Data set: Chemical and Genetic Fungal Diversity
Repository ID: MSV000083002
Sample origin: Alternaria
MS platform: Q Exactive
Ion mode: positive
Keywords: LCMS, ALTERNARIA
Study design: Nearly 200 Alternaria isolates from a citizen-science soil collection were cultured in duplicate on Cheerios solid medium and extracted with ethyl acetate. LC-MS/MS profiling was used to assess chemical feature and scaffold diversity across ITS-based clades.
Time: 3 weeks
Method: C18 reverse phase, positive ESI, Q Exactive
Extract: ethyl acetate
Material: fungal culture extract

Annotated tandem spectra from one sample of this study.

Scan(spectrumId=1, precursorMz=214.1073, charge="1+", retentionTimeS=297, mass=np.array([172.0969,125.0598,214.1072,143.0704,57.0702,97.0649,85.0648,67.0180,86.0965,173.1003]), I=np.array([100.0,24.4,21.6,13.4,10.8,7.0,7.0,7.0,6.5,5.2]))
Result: Composition C10H16NO4+; not identified further. (p = 1.00).
Annotated peaks: 214.1072 C10H16NO4+ precursor | 172.0969 C8H14NO3+ loss of C2H2O | 143.0704 C7H11O3+ loss of C3H5NO | 125.0598 C7H9O2+ loss of C3H7NO2 | 97.0649 C6H9O+ | 86.0965 C5H12N+ | 85.0648 C5H9O+ | 67.0180 C4H3O+ | 57.0702 C4H9+

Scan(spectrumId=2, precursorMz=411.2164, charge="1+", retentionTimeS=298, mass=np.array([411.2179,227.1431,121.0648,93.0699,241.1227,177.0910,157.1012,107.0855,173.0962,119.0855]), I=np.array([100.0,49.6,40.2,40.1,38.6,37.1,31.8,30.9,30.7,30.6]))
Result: Composition C25H31O5+; not identified further. (p = 1.00).
Annotated peaks: 411.2179 C25H31O5+ precursor | 241.1227 C16H17O2+ | 227.1431 C16H19O+ | 177.0910 C11H13O2+ | 173.0962 C12H13O+ | 157.1012 C12H13+ | 121.0648 C8H9O+ | 119.0855 C9H11+ | 107.0855 C8H11+ | 93.0699 C7H9+

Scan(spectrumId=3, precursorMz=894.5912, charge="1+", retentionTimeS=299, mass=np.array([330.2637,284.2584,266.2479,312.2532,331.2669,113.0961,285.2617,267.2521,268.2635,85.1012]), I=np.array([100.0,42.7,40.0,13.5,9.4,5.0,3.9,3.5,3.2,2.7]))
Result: Unknown.

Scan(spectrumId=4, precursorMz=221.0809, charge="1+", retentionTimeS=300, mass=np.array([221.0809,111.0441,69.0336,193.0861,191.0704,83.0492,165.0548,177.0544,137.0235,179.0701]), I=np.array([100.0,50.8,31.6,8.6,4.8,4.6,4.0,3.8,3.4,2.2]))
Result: Composition C12H13O4+; not identified further. (p = 0.99).
Annotated peaks: 221.0809 C12H13O4+ precursor | 193.0861 C11H13O3+ loss of CO | 191.0704 C11H11O3+ loss of CH2O | 179.0701 C10H11O3+ loss of C2H2O | 177.0544 C10H9O3+ loss of C2H4O | 165.0548 C9H9O3+ loss of C3H4O | 137.0235 C7H5O3+ loss of C5H8O | 111.0441 C6H7O2+ | 83.0492 C5H7O+ | 69.0336 C4H5O+

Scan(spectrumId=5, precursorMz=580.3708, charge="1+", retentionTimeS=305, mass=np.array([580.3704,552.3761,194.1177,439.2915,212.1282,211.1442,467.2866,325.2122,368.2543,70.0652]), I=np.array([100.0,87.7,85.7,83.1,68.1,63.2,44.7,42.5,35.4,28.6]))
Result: Ion C29H50N5O7+, likely [M+H]+ of C29H49N5O7; structure open. Class: Peptidomimetics. (p = 1.00).
Annotated peaks: 580.3704 C29H50N5O7+ precursor | 552.3761 C28H50N5O6+ loss of CO | 467.2866 C23H39N4O6+ | 439.2915 C22H39N4O5+ | 368.2543 C19H34N3O4+ | 325.2122 C17H29N2O4+ | 212.1282 C11H18NO3+ | 211.1442 C11H19N2O2+ | 194.1177 C11H16NO2+ | 70.0652 C4H8N+

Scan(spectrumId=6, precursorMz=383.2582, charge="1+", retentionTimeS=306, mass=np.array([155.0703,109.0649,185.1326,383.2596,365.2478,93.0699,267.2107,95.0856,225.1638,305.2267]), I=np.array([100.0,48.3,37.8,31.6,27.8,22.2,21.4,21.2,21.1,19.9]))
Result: Composition C25H35O3+; not identified further. (p = 0.98).
Annotated peaks: 383.2596 C25H35O3+ precursor | 365.2478 C25H33O2+ loss of H2O | 305.2267 C23H29+ loss of C2H6O3 | 267.2107 C20H27+ | 225.1638 C17H21+ | 185.1326 C14H17+ | 155.0703 C8H11O3+ | 109.0649 C7H9O+ | 95.0856 C7H11+ | 93.0699 C7H9+

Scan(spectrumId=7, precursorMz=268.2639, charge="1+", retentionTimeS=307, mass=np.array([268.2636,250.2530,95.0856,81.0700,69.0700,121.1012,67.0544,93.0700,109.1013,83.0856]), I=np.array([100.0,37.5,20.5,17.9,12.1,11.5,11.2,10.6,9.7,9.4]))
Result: Composition C17H34NO+; not identified further. (p = 1.00).
Annotated peaks: 268.2636 C17H34NO+ precursor | 250.2530 C17H32N+ loss of H2O | 109.1013 C8H13+ | 95.0856 C7H11+ | 93.0700 C7H9+ | 83.0856 C6H11+ | 81.0700 C6H9+ | 69.0700 C5H9+ | 67.0544 C5H7+

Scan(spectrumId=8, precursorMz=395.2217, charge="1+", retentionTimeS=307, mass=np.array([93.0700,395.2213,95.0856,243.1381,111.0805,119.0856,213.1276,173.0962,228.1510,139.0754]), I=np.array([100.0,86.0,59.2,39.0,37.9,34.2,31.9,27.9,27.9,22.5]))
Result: Composition C25H31O4+; not identified further. (p = 1.00).
Annotated peaks: 395.2213 C25H31O4+ precursor | 243.1381 C16H19O2+ | 228.1510 C16H20O+• | 213.1276 C15H17O+ | 173.0962 C12H13O+ | 139.0754 C8H11O2+ | 119.0856 C9H11+ | 111.0805 C7H11O+ | 95.0856 C7H11+ | 93.0700 C7H9+

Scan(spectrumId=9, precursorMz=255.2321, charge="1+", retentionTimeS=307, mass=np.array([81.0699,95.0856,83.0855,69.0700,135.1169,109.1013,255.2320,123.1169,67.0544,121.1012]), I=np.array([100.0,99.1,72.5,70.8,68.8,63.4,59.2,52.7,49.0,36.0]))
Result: Composition C16H31O2+; not identified further. (p = 1.00).
Annotated peaks: 255.2320 C16H31O2+ precursor | 135.1169 C10H15+ | 123.1169 C9H15+ | 109.1013 C8H13+ | 95.0856 C7H11+ | 83.0855 C6H11+ | 81.0699 C6H9+ | 69.0700 C5H9+ | 67.0544 C5H7+

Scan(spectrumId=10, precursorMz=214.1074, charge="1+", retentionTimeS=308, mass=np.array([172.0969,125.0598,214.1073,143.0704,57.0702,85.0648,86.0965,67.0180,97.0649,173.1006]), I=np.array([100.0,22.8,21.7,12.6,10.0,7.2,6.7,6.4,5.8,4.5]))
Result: Composition C10H16NO4+; not identified further. (p = 1.00).
Annotated peaks: 214.1073 C10H16NO4+ precursor | 172.0969 C8H14NO3+ loss of C2H2O | 143.0704 C7H11O3+ loss of C3H5NO | 125.0598 C7H9O2+ loss of C3H7NO2 | 97.0649 C6H9O+ | 86.0965 C5H12N+ | 85.0648 C5H9O+ | 67.0180 C4H3O+ | 57.0702 C4H9+

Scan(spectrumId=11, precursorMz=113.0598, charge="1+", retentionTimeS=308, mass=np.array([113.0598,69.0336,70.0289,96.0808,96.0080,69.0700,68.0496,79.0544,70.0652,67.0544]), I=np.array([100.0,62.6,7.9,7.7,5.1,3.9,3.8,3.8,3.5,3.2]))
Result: Composition C6H9O2+; not identified further. (p = 1.00).
Possible structures for C6H10O3 [M+H-H2O]+ (probability): (Hydroxyethyl)methacrylate, C=C(C)C(=O)OCCO: 39% | other: 61%
Annotated peaks: 113.0598 C6H9O2+ precursor | 69.0700 C5H9+ loss of CO2 | 69.0336 C4H5O+ loss of C2H4O | 67.0544 C5H7+ loss of CH2O2

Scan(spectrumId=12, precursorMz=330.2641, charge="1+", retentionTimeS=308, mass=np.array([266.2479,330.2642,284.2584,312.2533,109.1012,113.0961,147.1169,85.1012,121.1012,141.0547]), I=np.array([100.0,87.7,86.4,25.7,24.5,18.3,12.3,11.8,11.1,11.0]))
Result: Ion C18H36NO4+, likely [M+H]+ of C18H35NO4; structure open. (p = 0.97).
Possible structures for C18H35NO4 [M+H]+ (probability): 2-aminooctadecanedioic acid, NC(CCCCCCCCCCCCCCCC(=O)O)C(=O)O: 19% | other: 81%
Annotated peaks: 330.2642 C18H36NO4+ precursor | 312.2533 C18H34NO3+ loss of H2O | 284.2584 C17H34NO2+ loss of CH2O2 | 266.2479 C17H32NO+ loss of CH2O2 + H2O | 147.1169 C11H15+ | 141.0547 C7H9O3+ | 113.0961 C7H13O+ | 109.1012 C8H13+ | 85.1012 C6H13+

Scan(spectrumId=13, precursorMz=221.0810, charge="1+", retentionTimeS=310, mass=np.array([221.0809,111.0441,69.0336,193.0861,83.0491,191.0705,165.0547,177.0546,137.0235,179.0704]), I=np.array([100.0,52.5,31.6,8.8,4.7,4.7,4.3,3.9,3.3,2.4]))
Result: Composition C12H13O4+; not identified further. (p = 0.99).
Annotated peaks: 221.0809 C12H13O4+ precursor | 193.0861 C11H13O3+ loss of CO | 191.0705 C11H11O3+ loss of CH2O | 179.0704 C10H11O3+ loss of C2H2O | 177.0546 C10H9O3+ loss of C2H4O | 165.0547 C9H9O3+ loss of C3H4O | 137.0235 C7H5O3+ loss of C5H8O | 111.0441 C6H7O2+ | 83.0491 C5H7O+ | 69.0336 C4H5O+

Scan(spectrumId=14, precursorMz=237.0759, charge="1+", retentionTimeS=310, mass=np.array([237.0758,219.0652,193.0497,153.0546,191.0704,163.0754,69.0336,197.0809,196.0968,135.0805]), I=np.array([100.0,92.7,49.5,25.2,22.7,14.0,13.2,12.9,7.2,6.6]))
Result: Composition C12H13O5+; not identified further. (p = 1.00).
Annotated peaks: 237.0758 C12H13O5+ precursor | 219.0652 C12H11O4+ loss of H2O | 193.0497 C10H9O4+ loss of C2H4O | 191.0704 C11H11O3+ loss of CH2O2 | 163.0754 C10H11O2+ loss of C2H2O3 | 153.0546 C8H9O3+ loss of C4H4O2 | 135.0805 C9H11O+ | 69.0336 C4H5O+

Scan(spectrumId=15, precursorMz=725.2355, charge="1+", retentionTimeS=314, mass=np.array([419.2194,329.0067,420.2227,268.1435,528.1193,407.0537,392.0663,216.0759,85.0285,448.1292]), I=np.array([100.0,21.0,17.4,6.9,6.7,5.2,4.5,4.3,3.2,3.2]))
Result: Not annotated.

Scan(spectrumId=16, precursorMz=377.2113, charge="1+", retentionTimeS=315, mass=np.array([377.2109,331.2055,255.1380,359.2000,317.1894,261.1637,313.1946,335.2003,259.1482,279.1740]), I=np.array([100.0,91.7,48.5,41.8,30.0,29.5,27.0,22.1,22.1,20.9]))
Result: Composition C25H29O3+; not identified further. (p = 0.99).
Annotated peaks: 377.2109 C25H29O3+ precursor | 359.2000 C25H27O2+ loss of H2O | 335.2003 C23H27O2+ loss of C2H2O | 331.2055 C24H27O+ loss of CH2O2 | 317.1894 C23H25O+ loss of C2H4O2 | 313.1946 C24H25+ loss of CH2O2 + H2O | 279.1740 C20H23O+ loss of C5H6O2 | 261.1637 C20H21+ | 259.1482 C20H19+ | 255.1380 C17H19O2+

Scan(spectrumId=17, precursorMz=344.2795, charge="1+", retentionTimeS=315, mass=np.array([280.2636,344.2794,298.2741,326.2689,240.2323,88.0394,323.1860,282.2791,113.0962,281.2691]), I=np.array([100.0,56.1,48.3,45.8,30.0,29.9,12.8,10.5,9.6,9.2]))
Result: Composition C19H38NO4+; not identified further. (p = 1.00).
Annotated peaks: 344.2794 C19H38NO4+ precursor | 326.2689 C19H36NO3+ loss of H2O | 298.2741 C18H36NO2+ loss of CH2O2 | 282.2791 C18H36NO+ loss of CH2O3 | 280.2636 C18H34NO+ loss of CH2O2 + H2O | 240.2323 C15H30NO+ | 113.0962 C7H13O+ | 88.0394 C3H6NO2+

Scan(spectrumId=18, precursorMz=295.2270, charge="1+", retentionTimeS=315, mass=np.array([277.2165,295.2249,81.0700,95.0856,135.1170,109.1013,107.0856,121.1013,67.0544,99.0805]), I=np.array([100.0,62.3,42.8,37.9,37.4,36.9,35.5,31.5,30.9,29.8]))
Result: Unassigned.

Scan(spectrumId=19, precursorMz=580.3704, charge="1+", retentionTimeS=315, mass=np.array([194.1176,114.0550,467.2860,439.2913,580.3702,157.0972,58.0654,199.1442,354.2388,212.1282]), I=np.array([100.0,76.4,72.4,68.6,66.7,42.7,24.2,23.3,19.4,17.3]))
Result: Neutral formula C29H49N5O7 ([M+H]+); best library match destruxin B2, SMILES CC(C)CC1OC(=O)CCNC(=O)C(C)N(C)C(=O)C(C(C)C)N(C)C(=O)C(C(C)C)NC(=O)C2CCCN2C1=O. (Organic acids and derivatives > Peptidomimetics).
Annotated peaks: 580.3702 C29H50N5O7+ precursor | 467.2860 C23H39N4O6+ | 439.2913 C22H39N4O5+ | 354.2388 C18H32N3O4+ | 212.1282 C11H18NO3+ | 199.1442 C10H19N2O2+ | 194.1176 C11H16NO2+ | 157.0972 C7H13N2O2+ | 114.0550 C5H8NO2+ | 58.0654 C3H8N+

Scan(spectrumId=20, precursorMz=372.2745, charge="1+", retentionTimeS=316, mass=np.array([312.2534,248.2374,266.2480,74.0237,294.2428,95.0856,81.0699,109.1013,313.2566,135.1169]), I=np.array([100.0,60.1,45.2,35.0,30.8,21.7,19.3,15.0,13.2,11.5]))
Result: Composition C20H38NO5+; not identified further. Class: Carboxylic acids and derivatives. (p = 0.99).
Annotated peaks: 312.2534 C18H34NO3+ loss of C2H4O2 | 294.2428 C18H32NO2+ loss of C2H6O3 | 266.2480 C17H32NO+ | 248.2374 C17H30N+ | 135.1169 C10H15+ | 109.1013 C8H13+ | 95.0856 C7H11+ | 81.0699 C6H9+ | 74.0237 C2H4NO2+
